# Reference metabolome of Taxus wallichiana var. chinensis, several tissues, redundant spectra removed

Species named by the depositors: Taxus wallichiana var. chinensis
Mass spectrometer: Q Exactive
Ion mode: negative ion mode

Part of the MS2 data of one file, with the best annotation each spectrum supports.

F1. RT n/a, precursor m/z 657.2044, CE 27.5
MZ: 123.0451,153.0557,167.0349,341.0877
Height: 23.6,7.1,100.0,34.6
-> Composition C29H37O17-; not identified further. Class: Tannins. (p = 0.97).
Candidates for C29H38O17 [M-H]-, with the chance of each: COc1cc(C(=O)OCC2OC(OC3OC=CC4CC5OC5(CO)C43)C(O)C(O)C2O)ccc1OC1OC(CO)C(O)C(O)C1O 0.14; not listed 0.86
Peak assignments: m/z 341.0877 C15H17O9-; m/z 167.0349 C8H7O4-; m/z 153.0557 C8H9O3-; m/z 123.0451 C7H7O2-

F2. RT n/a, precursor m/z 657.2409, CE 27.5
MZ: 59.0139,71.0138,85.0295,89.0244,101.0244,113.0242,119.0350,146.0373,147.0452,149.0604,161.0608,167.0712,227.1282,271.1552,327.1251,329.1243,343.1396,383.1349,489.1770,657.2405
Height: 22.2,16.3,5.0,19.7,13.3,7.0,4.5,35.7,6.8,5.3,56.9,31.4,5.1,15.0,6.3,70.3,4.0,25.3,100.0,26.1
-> Tentative composition C30H41O16-. (p = 0.82).
Peak assignments: m/z 657.2405 precursor; m/z 489.1770 C25H29O10- (C5H12O6 lost); m/z 383.1349 C18H23O9-; m/z 343.1396 C16H23O8-; m/z 329.1243 C15H21O8-; m/z 271.1552 C14H23O5-; m/z 227.1282 C12H19O4-; m/z 167.0712 C9H11O3-; m/z 161.0608 C10H9O2-; m/z 149.0604 C9H9O2-; m/z 147.0452 C9H7O2-; m/z 146.0373 C9H6O2-•; m/z 119.0350 C4H7O4-; m/z 113.0242 C5H5O3-; m/z 101.0244 C4H5O3-; m/z 89.0244 C3H5O3-; m/z 85.0295 C4H5O2-; m/z 71.0138 C3H3O2-; m/z 59.0139 C2H3O2-

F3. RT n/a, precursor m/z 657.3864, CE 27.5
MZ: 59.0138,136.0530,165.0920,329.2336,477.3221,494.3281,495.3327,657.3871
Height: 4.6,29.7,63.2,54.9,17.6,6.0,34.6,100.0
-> Ion C34H57O12-, likely [M-H]- of C34H58O12; structure open. (p = 0.91).
Peak assignments: m/z 657.3871 precursor; m/z 495.3327 C28H47O7- (C6H10O5 lost); m/z 477.3221 C28H45O6- (C6H12O6 lost); m/z 329.2336 C18H33O5-; m/z 165.0920 C10H13O2-; m/z 136.0530 C8H8O2-•; m/z 59.0138 C2H3O2-

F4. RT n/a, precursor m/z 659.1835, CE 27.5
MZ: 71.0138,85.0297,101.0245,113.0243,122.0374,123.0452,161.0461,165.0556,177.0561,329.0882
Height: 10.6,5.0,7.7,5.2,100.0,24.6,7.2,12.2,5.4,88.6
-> Tentative composition C28H35O18-. (p = 0.88).
Peak assignments: m/z 329.0882 C14H17O9-; m/z 177.0561 C10H9O3-; m/z 165.0556 C9H9O3-; m/z 161.0461 C6H9O5-; m/z 123.0452 C7H7O2-; m/z 122.0374 C7H6O2-•; m/z 113.0243 C5H5O3-; m/z 101.0245 C4H5O3-; m/z 85.0297 C4H5O2-; m/z 71.0138 C3H3O2-

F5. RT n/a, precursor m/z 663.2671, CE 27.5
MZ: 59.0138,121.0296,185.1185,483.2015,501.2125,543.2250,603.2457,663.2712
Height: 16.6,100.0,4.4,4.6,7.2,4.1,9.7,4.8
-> Composition C33H43O14-; not identified further. Class: Prenol lipids. (p = 0.96).
Peak assignments: m/z 663.2712 precursor; m/z 603.2457 C31H39O12- (C2H4O2 lost); m/z 543.2250 C29H35O10- (C4H8O4 lost); m/z 501.2125 C27H33O9- (C6H10O5 lost); m/z 483.2015 C27H31O8- (C6H12O6 lost); m/z 185.1185 C10H17O3-; m/z 121.0296 C7H5O2-; m/z 59.0138 C2H3O2-

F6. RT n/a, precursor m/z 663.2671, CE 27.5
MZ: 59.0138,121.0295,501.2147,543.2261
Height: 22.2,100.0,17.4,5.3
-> Composition C33H43O14-; not identified further. Class: Prenol lipids. (p = 0.96).
Peak assignments: m/z 501.2147 C27H33O9- (C6H10O5 lost); m/z 121.0295 C7H5O2-; m/z 59.0138 C2H3O2-

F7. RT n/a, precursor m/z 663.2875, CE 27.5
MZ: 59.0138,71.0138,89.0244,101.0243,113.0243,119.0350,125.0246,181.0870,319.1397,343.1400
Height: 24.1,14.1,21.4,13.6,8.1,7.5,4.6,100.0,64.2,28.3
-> Tentative composition C30H47O16-. (p = 0.53).
Peak assignments: m/z 343.1400 C16H23O8-; m/z 319.1397 C14H23O8-; m/z 181.0870 C10H13O3-; m/z 125.0246 C6H5O3-; m/z 119.0350 C4H7O4-; m/z 113.0243 C5H5O3-; m/z 101.0243 C4H5O3-; m/z 89.0244 C3H5O3-; m/z 71.0138 C3H3O2-; m/z 59.0138 C2H3O2-

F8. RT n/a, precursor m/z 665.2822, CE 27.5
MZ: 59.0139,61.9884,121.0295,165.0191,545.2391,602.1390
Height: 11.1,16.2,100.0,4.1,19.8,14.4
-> Composition C33H45O14-; not identified further. Class: Prenol lipids. (p = 0.97).
Peak assignments: m/z 545.2391 C29H37O10- (C4H8O4 lost); m/z 165.0191 C8H5O4-; m/z 121.0295 C7H5O2-; m/z 59.0139 C2H3O2-

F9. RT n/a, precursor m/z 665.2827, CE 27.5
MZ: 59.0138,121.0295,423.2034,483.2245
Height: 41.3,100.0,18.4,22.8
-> Composition C33H45O14-; not identified further. Class: Prenol lipids. (p = 0.97).
Peak assignments: m/z 483.2245 C24H35O10- (C9H10O4 lost); m/z 423.2034 C22H31O8-; m/z 121.0295 C7H5O2-; m/z 59.0138 C2H3O2-

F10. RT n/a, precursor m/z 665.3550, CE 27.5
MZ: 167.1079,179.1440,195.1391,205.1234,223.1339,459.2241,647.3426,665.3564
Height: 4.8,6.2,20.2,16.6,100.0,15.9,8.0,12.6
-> Tentative composition C35H53O12-. (p = 0.51).
Peak assignments: m/z 665.3564 precursor; m/z 647.3426 C35H51O11- (H2O lost); m/z 459.2241 C22H35O10-; m/z 223.1339 C13H19O3-; m/z 205.1234 C13H17O2-; m/z 195.1391 C12H19O2-; m/z 179.1440 C12H19O-; m/z 167.1079 C10H15O2-

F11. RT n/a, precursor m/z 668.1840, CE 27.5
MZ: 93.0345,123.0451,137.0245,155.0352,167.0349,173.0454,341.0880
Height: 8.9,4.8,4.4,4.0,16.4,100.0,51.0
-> Best formula C29H35NO17 as [M-H]-; not identified further.
Peak assignments: m/z 341.0880 C15H17O9-; m/z 173.0454 C7H9O5-; m/z 167.0349 C8H7O4-; m/z 155.0352 C7H7O4-; m/z 137.0245 C7H5O3-; m/z 123.0451 C7H7O2-; m/z 93.0345 C6H5O-

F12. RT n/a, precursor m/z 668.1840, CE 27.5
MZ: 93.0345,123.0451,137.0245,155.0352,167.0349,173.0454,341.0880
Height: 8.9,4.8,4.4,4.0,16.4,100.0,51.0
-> Level 4: C29H35NO17 | [M-H]-.
Peak assignments: m/z 341.0880 C15H17O9-; m/z 173.0454 C7H9O5-; m/z 167.0349 C8H7O4-; m/z 155.0352 C7H7O4-; m/z 137.0245 C7H5O3-; m/z 123.0451 C7H7O2-; m/z 93.0345 C6H5O-

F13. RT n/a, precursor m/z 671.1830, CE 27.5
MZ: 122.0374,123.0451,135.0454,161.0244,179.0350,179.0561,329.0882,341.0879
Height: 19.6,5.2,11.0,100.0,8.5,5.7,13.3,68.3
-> Composition C29H35O18-; not identified further. (p = 0.98).
Candidates for C29H36O18 [M-H]-, with the chance of each: CC(=O)OCC1OC(OC2(CO)OC(CO)C(O)C2OC(=O)C=Cc2ccc(O)c(O)c2)C(OC(C)=O)C(OC(C)=O)C1OC(C)=O 0.10; not listed 0.90
Peak assignments: m/z 341.0879 C15H17O9-; m/z 329.0882 C14H17O9-; m/z 179.0561 C6H11O6-; m/z 179.0350 C9H7O4-; m/z 161.0244 C9H5O3-; m/z 135.0454 C8H7O2-; m/z 123.0451 C7H7O2-; m/z 122.0374 C7H6O2-•

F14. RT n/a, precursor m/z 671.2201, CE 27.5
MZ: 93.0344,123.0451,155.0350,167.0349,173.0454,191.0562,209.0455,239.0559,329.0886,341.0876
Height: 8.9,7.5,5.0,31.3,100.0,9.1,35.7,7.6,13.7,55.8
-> Composition C30H39O17-; not identified further. Class: Tannins. (p = 0.94).
Peak assignments: m/z 341.0876 C15H17O9-; m/z 329.0886 C14H17O9-; m/z 239.0559 C11H11O6-; m/z 209.0455 C10H9O5-; m/z 191.0562 C7H11O6-; m/z 173.0454 C7H9O5-; m/z 167.0349 C8H7O4-; m/z 155.0350 C7H7O4-; m/z 123.0451 C7H7O2-; m/z 93.0344 C6H5O-

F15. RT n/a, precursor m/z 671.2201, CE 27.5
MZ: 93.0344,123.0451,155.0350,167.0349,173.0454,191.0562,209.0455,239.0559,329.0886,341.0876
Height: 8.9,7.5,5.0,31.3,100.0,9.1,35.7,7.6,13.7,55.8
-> Composition C30H39O17-; not identified further. Class: Tannins. (p = 0.94).
Peak assignments: m/z 341.0876 C15H17O9-; m/z 329.0886 C14H17O9-; m/z 239.0559 C11H11O6-; m/z 209.0455 C10H9O5-; m/z 191.0562 C7H11O6-; m/z 173.0454 C7H9O5-; m/z 167.0349 C8H7O4-; m/z 155.0350 C7H7O4-; m/z 123.0451 C7H7O2-; m/z 93.0344 C6H5O-

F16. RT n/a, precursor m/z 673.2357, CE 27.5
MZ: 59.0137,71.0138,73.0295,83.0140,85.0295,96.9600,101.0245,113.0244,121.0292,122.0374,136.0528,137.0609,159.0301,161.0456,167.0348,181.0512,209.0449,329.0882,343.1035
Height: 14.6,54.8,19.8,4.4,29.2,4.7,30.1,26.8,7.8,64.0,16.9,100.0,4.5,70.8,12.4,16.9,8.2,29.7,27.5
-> Tentative composition C30H41O17-. (p = 0.86).
Peak assignments: m/z 343.1035 C15H19O9-; m/z 329.0882 C14H17O9-; m/z 209.0449 C10H9O5-; m/z 181.0512 C9H9O4-; m/z 167.0348 C8H7O4-; m/z 161.0456 C6H9O5-; m/z 159.0301 C6H7O5-; m/z 137.0609 C8H9O2-; m/z 136.0528 C8H8O2-•; m/z 122.0374 C7H6O2-•; m/z 121.0292 C7H5O2-; m/z 113.0244 C5H5O3-; m/z 101.0245 C4H5O3-; m/z 85.0295 C4H5O2-; m/z 83.0140 C4H3O2-; m/z 73.0295 C3H5O2-; m/z 71.0138 C3H3O2-; m/z 59.0137 C2H3O2-

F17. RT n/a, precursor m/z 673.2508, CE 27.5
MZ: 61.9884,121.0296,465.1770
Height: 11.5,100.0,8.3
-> Composition C34H41O14-; not identified further. Class: Prenol lipids. (p = 0.99).
Peak assignments: m/z 465.1770 C23H29O10-; m/z 121.0296 C7H5O2-

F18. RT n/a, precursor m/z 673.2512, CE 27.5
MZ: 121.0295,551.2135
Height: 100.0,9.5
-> Composition C34H41O14-; not identified further. (p = 0.95).
Candidates for C33H40O12 [M+HCOO]-, with the chance of each: 7-Acetylbaccatin III, CC(=O)OC1C(=O)C2(C)C(OC(C)=O)CC3OCC3(OC(C)=O)C2C(OC(=O)c2ccccc2)C2(O)CC(O)C(C)=C1C2(C)C 0.15; not listed 0.85
Peak assignments: m/z 551.2135 C27H35O12- (C7H6O2 lost); m/z 121.0295 C7H5O2-

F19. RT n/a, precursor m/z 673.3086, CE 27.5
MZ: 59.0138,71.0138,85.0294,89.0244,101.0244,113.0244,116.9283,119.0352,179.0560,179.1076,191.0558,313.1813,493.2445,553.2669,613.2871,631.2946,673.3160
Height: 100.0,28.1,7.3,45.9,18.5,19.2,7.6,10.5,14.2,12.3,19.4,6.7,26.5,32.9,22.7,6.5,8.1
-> Composition C32H49O15-; not identified further. (p = 0.93).
Peak assignments: m/z 673.3160 precursor; m/z 613.2871 C30H45O13- (C2H4O2 lost); m/z 553.2669 C28H41O11- (C4H8O4 lost); m/z 493.2445 C26H37O9- (C6H12O6 lost); m/z 313.1813 C20H25O3-; m/z 191.0558 C7H11O6-; m/z 179.1076 C11H15O2-; m/z 179.0560 C6H11O6-; m/z 119.0352 C4H7O4-; m/z 113.0244 C5H5O3-; m/z 101.0244 C4H5O3-; m/z 89.0244 C3H5O3-; m/z 85.0294 C4H5O2-; m/z 71.0138 C3H3O2-; m/z 59.0138 C2H3O2-

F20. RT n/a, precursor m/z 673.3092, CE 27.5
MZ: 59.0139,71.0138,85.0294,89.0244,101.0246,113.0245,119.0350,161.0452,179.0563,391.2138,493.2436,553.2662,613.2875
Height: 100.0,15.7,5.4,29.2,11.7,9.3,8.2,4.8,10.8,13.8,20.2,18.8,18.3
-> Composition C32H49O15-; not identified further. (p = 0.93).
Peak assignments: m/z 613.2875 C30H45O13- (C2H4O2 lost); m/z 553.2662 C28H41O11- (C4H8O4 lost); m/z 493.2436 C26H37O9- (C6H12O6 lost); m/z 391.2138 C22H31O6-; m/z 179.0563 C6H11O6-; m/z 161.0452 C6H9O5-; m/z 119.0350 C4H7O4-; m/z 113.0245 C5H5O3-; m/z 101.0246 C4H5O3-; m/z 89.0244 C3H5O3-; m/z 85.0294 C4H5O2-; m/z 71.0138 C3H3O2-; m/z 59.0139 C2H3O2-

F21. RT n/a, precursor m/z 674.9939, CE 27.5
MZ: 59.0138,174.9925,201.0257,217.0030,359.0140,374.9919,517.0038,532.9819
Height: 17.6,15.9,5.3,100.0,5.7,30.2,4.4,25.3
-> Unknown.

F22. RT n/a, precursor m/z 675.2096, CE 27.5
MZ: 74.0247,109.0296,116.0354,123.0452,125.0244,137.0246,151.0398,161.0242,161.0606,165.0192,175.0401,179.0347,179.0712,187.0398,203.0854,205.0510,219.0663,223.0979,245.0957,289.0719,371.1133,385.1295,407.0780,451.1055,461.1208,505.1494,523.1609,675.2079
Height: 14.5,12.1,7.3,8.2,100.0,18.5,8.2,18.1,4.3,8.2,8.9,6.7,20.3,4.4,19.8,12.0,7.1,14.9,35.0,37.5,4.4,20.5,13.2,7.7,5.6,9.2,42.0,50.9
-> Composition C36H35O13-; not identified further. (p = 0.98).
Peak assignments: m/z 675.2079 precursor; m/z 523.1609 C28H27O10- (C8H8O3 lost); m/z 505.1494 C28H25O9- (C8H10O4 lost); m/z 407.0780 C22H15O8-; m/z 385.1295 C21H21O7-; m/z 371.1133 C20H19O7-; m/z 289.0719 C15H13O6-; m/z 223.0979 C12H15O4-; m/z 219.0663 C12H11O4-; m/z 205.0510 C11H9O4-; m/z 187.0398 C11H7O3-; m/z 179.0712 C10H11O3-; m/z 179.0347 C9H7O4-; m/z 175.0401 C10H7O3-; m/z 165.0192 C8H5O4-; m/z 161.0606 C10H9O2-; m/z 161.0242 C9H5O3-; m/z 151.0398 C8H7O3-; m/z 137.0246 C7H5O3-; m/z 125.0244 C6H5O3-; m/z 123.0452 C7H7O2-; m/z 109.0296 C6H5O2-
